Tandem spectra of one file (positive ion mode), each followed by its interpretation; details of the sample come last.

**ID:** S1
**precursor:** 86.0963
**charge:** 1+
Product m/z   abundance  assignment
    86.0963        1000 C5H12N+ (precursor)
    44.0494         712 C2H6N+ (C3H6 lost)
    69.0698         234 C5H9+ (NH3 lost)
    41.0385         222 C3H5+ (C2H7N lost)
    43.0542         191 C3H7+ (C2H5N lost)
    57.0572          53
    42.0336          29 C2H4N+ (C3H8 lost)
    69.0333          28
    58.0650          28
Composition C5H12N+; not identified further. Possibly formed in the source. Eluted at 779 s. CE 50.

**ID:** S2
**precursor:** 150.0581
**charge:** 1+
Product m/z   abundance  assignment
    56.0494        1000 C3H6N+ (C2H6O2S lost)
    61.0105         712 C2H5S+ (C3H7NO2 lost)
   104.0528         354 C4H10NS+ (CH2O2 lost)
   133.0318         230 C5H9O2S+ (NH3 lost)
   102.0550         141 C4H8NO2+ (CH4S lost)
    74.0237          89 C2H4NO2+ (C3H8S lost)
    87.0260          82 C4H7S+ (CH5NO2 lost)
    74.0596          68 C3H8NO+ (C2H4OS lost)
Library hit: Methionine; C5H11NO2S; [M+H]+; CSCCC(N)C(=O)O. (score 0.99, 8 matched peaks). Eluted at 779 s. CE 50.

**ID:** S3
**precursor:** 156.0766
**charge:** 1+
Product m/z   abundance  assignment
   110.0712        1000 C5H8N3+ histidine immonium
    83.0604         150 C4H7N2+ (*Cc1cnc[nH]1)
    93.0448         112 C5H5N2+ (CH5NO2 lost)
    95.0606          84 C5H7N2+ (CH3NO2 lost)
   156.0776          56 C6H10N3O2+ (precursor)
    70.0651          54
    82.0525          37
   109.8947          29
    58.9028          24
Putatively histidine (C6H9N3O2, [M+H]+): NC(Cc1cnc[nH]1)C(=O)O Isomers are not excluded. Belongs to Organic acids and derivatives > Carboxylic acids and derivatives. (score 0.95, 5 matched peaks). Eluted at 779 s. CE 50.

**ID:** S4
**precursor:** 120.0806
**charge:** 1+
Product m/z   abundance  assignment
   120.0806        1000 C8H10N+ (precursor)
   103.0541         510 C8H7+ (NH3 lost)
    74.0599         143
    56.0494         128 C3H6N+ (C5H4 lost)
    93.0697          85 C7H9+ (HCN lost)
    91.0540          58 C7H7+ (CH3N lost)
    77.0385          42 C6H5+ (C2H5N lost)
   102.0548          32
    42.0337          20
   105.0447          17
    57.0335          16
    95.0495          11
Composition C8H10N+; not identified further. Possibly formed in the source. Eluted at 780 s. CE 50.

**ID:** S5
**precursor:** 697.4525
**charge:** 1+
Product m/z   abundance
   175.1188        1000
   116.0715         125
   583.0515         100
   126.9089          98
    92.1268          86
No confident match or formula. Eluted at 780 s. CE 50.

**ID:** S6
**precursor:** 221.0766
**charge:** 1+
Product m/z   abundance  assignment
    60.0444        1000 C2H6NO+ (C5H7NO5 lost)
   106.0504         813 C3H8NO3+ (C4H5NO3 lost)
    70.0287         672 C3H4NO+ (C4H9NO5 lost)
   148.0644         437
    95.9784         386
C7H13N2O6+; most likely C7H12N2O6 as [M+H]+. No structure assigned. Eluted at 780 s. CE 50.

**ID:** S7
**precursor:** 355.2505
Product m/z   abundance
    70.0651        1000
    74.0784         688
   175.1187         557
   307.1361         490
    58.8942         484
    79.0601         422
Unknown. Eluted at 780 s. CE 50.

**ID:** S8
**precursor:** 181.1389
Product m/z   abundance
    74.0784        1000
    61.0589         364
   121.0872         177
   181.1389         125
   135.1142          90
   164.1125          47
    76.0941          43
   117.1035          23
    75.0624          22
Not annotated. Eluted at 781 s. CE 50.

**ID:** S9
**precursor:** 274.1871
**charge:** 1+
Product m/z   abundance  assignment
    70.0650        1000    C4H8N+
    60.0556         206
   175.1194         200 C6H15N4O2+ (C5H9NO lost)
    72.0809         176   C4H10N+
   274.1863         164 C11H24N5O3+ (precursor)
   112.0866          73 C5H10N3+ (C6H14N2O3 lost)
   215.1378          57
    56.9139          55
C11H24N5O3+; most likely C11H23N5O3 as [M+H]+. No structure assigned. Eluted at 781 s. CE 50.
Ranked candidates for C11H23N5O3 [M+H]+: 0.10 Arg-Val, CC(C)C(NC(=O)C(N)CCCNC(=N)N)C(=O)O; 0.90 something else

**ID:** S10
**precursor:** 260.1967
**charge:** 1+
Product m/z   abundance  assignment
    84.0806        1000 C5H10N+ (C7H16N2O3 lost)
    86.0962         213 C5H12N+ (C7H14N2O3 lost)
   147.1130         149 C6H15N2O2+ (C6H11NO lost)
   130.0862         142 C6H12NO2+ (C6H14N2O lost)
    70.0652          93 C4H8N+ (C8H18N2O3 lost)
   129.1017          90 C6H13N2O+ (C6H13NO2 lost)
   203.1817          49
    57.0015          42
    99.8586          42
C12H26N3O3+; most likely C12H25N3O3 as [M+H]+. No structure assigned. Eluted at 781 s. CE 50.

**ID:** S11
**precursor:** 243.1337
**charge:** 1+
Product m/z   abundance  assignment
    84.0806        1000 C5H10N+ (C6H9NO4 lost)
    98.0965         843 C6H12N+ (C5H7NO4 lost)
    98.0601         664 C5H8NO+ (C6H11NO3 lost)
    86.0965         584 C5H12N+ (C6H7NO4 lost)
    70.0651         464 C4H8N+ (C7H11NO4 lost)
    84.0445         438 C4H6NO+ (C7H13NO3 lost)
   101.0272         244
   160.7997         243
    71.0794         208
    88.8631         205
Composition C11H19N2O4+; not identified further. Eluted at 781 s. CE 50.

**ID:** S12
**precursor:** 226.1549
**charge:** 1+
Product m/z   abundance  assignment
   209.1285        1000 C11H17N2O2+ (NH3 lost)
   125.0706         865 C6H9N2O+ (C5H11NO lost)
    70.0650         788 C4H8N+ (C7H12N2O2 lost)
    84.0806         381 C5H10N+ (C6H10N2O2 lost)
   154.0731         229 C7H10N2O2+•
   226.1577         177
    83.9698         163
   181.1361         153
   162.9816         153
   111.9572         145
C11H20N3O2+; most likely C11H19N3O2 as [M+H]+. No structure assigned. Class: Carboxylic acids and derivatives. Eluted at 781 s. CE 50.
Ranked candidates for C11H19N3O2 [M+H]+: 0.30 NCCCCC1NC(=O)C2CCCN2C1=O; 0.70 something else

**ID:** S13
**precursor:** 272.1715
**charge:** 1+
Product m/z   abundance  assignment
    70.0650        1000    C4H8N+
   175.1192         191 C6H15N4O2+ (C5H7NO lost)
   116.0710         155 C5H10NO2+ (C6H12N4O lost)
    60.0555         151
   112.0869         136 C5H10N3+ (C6H12N2O3 lost)
   272.1699         109 C11H22N5O3+ (precursor)
    84.0808          58 C5H10N+ (C6H12N4O3 lost)
    73.9847          56
C11H22N5O3+; most likely C11H21N5O3 as [M+H]+. No structure assigned. Class: Carboxylic acids and derivatives. Eluted at 782 s. CE 50.
Ranked candidates for C11H21N5O3 [M+H]+: 0.40 NC(N)=NCCCC(N)C(=O)N1CCCC1C(=O)O; 0.07 Prolylarginine, N=C(N)NCCCC(NC(=O)C1CCCN1)C(=O)O; 0.53 something else

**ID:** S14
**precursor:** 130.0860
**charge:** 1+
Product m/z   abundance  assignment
    71.0490        1000 C4H7O+ (C2H5NO lost)
    70.0650         698 C4H8N+ (C2H4O2 lost)
    84.0807         582 C5H10N+ (CH2O2 lost)
    60.0556         444
    84.0442         337 C4H6NO+ (C2H6O lost)
    43.0541         170 C3H7+ (C3H5NO2 lost)
    41.0385         121 C3H5+ (C3H7NO2 lost)
   130.0861         119 C6H12NO2+ (precursor)
    88.0760          55 C4H10NO+ (C2H2O lost)
    56.0493          43 C3H6N+ (C3H6O2 lost)
    42.0338          27
    43.0289          23
Composition C6H12NO2+; not identified further. Possibly formed in the source. Eluted at 782 s. CE 50.

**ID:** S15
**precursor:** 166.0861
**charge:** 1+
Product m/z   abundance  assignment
   120.0807        1000 C8H10N+ (CH2O2 lost)
   103.0540         164 C8H7+ (CH5NO2 lost)
    93.0696          27 C7H9+ (C2H3NO2 lost)
   107.0493          27 C7H7O+ (C2H5NO lost)
   131.0490          26 C9H7O+ (H2O + NH3 lost)
    79.0542          23 C6H7+ (C3H5NO2 lost)
[M+H]+, C9H11NO2, NC(Cc1ccccc1)C(=O)O, Phenylalanine [level 2]. Eluted at 783 s. CE 50.

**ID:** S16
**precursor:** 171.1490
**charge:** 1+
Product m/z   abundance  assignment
   171.1496        1000 C9H19N2O+ (precursor)
   114.0913         979 C6H12NO+ (C3H7N lost)
    84.0805         633 C5H10N+ (C4H9NO lost)
   112.1122         631 C7H14N+ (C2H5NO lost)
    72.0808         470 C4H10N+ (C5H9NO lost)
    72.0444         239 C3H6NO+ (C6H13N lost)
   157.9608         111
Composition C9H19N2O+; not identified further. Eluted at 783 s. CE 50.

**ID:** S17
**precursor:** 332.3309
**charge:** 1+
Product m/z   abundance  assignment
    91.0542        1000     C7H7+
    58.0651         414    C3H8N+
   332.3297         366 C23H42N+ (precursor)
   129.1021         243
    84.0807         240   C5H10N+
   240.2683         217 C16H34N+ (C7H8 lost)
    57.9387          33
[M]+ of C23H42N: Benzyl-dimethyl-tetradecylammonium, CCCCCCCCCCCCCC[N+](C)(C)Cc1ccccc1, or an isomer much like it. Eluted at 783 s. CE 50.
Ranked candidates for C23H42N [M]+: 0.97 Benzyl-dimethyl-tetradecylammonium, CCCCCCCCCCCCCC[N+](C)(C)Cc1ccccc1; 0.03 something else

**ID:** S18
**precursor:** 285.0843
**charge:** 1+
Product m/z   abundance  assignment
    72.0806        1000   C4H10N+
    55.0542         109     C4H7+
   116.0344         107 C4H6NO3+ (C4H12NO4P lost)
    70.0287          74   C3H4NO+
    84.0807          42   C5H10N+
   110.0707          40
    88.0393          36
    79.9344          35
   215.8073          34
   156.0764          33
   184.0582          30
    56.0436          30
C8H18N2O7P+; most likely C8H17N2O7P as [M+H]+. No structure assigned. Class: Carboxylic acids and derivatives. Eluted at 783 s. CE 50.
Ranked candidates for C8H17N2O7P [M+H]+: 0.22 CC(C)C(N)C(=O)NC(COP(=O)(O)O)C(=O)O (in silico); 0.78 something else

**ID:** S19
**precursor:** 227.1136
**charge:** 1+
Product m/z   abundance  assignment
   110.0712        1000 C5H8N3+ (C4H7NO3 lost)
   156.0767         430 C6H10N3O2+ (C3H5NO lost)
    70.0651         111 C4H8N+ (C5H7N3O3 lost)
    68.0494          99 C4H6N+ (C5H9N3O3 lost)
    84.0809          99 C5H10N+ (C4H5N3O3 lost)
    82.0653          89 C5H8N+ (C4H7N3O3 lost)
    95.0602          88 C5H7N2+ (C4H8N2O3 lost)
    58.0650          70 C3H8N+ (C6H7N3O3 lost)
   181.1330          64
    86.0959          63 C5H12N+ (C4H3N3O3 lost)
   136.0868          60 C7H10N3+ (C2H5NO3 lost)
   153.1386          57
    83.0600          56 C4H7N2+ (C5H8N2O3 lost)
   125.0712          51 C6H9N2O+ (C3H6N2O2 lost)
   192.0770          49 C9H10N3O2+ (H2O + NH3 lost)
C9H15N4O3+; most likely C9H14N4O3 as [M+H]+. No structure assigned. Class: Carboxylic acids and derivatives. Eluted at 783 s. CE 50.
Ranked candidates for C9H14N4O3 [M+H]+: 0.45 Alanylhistidine, CC(N)C(=O)NC(Cc1cnc[nH]1)C(=O)O; 0.04 Carnosine, NCCC(=O)NC(Cc1cnc[nH]1)C(=O)O; 0.51 something else

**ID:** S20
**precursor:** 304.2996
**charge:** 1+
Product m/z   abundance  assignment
    91.0541        1000     C7H7+
    58.0650         325    C3H8N+
   304.2990         303 C21H38N+ (precursor)
   212.2372         162 C14H30N+ (C7H8 lost)
    84.0803          43   C5H10N+
   280.1530          43
Composition C21H38N+; not identified further. Eluted at 783 s. CE 50.

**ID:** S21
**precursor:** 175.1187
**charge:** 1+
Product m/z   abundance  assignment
    70.0650        1000 C4H8N+ (C2H7N3O2 lost)
    60.0555         338
   116.0705         192 C5H10NO2+ (*CCCC(N)C(=O)O)
   175.1190         125 C6H15N4O2+ (precursor)
   130.0973         103 C5H12N3O+ (CH3NO lost)
    72.0807          42 C4H10N+ (C2H5N3O2 lost)
   158.0925          42 C6H12N3O2+ (NH3 lost)
   112.0869          25 C5H10N3+ (CH5NO2 lost)
    71.0491          21 C4H7O+ (C2H8N4O lost)
Neutral formula C6H14N4O2 ([M+H]+); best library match Arginine, SMILES N=C(N)NCCCC(N)C(=O)O. Compound class: Organic acids and derivatives / Carboxylic acids and derivatives. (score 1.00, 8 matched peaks). Eluted at 783 s. CE 50.

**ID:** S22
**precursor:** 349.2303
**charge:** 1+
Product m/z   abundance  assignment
    70.0651        1000    C4H8N+
   175.1190         999 C6H15N4O2+ (C6H14N4O2 lost)
    60.0557         245
   116.0708         239 C5H10NO2+
   130.0973         157 C5H12N3O+
   240.0116          96
    60.8889          75
Composition C12H29N8O4+; not identified further. Class: Carboxylic acids and derivatives. Eluted at 783 s. CE 50.

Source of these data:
Source: Escherichia coli
MS platform: Thermo Orbitrap Exploris 240
Material: culture supernatant
Time: 2 h
Dose: 4x MIC
Strain: clinical isolate
Dataset: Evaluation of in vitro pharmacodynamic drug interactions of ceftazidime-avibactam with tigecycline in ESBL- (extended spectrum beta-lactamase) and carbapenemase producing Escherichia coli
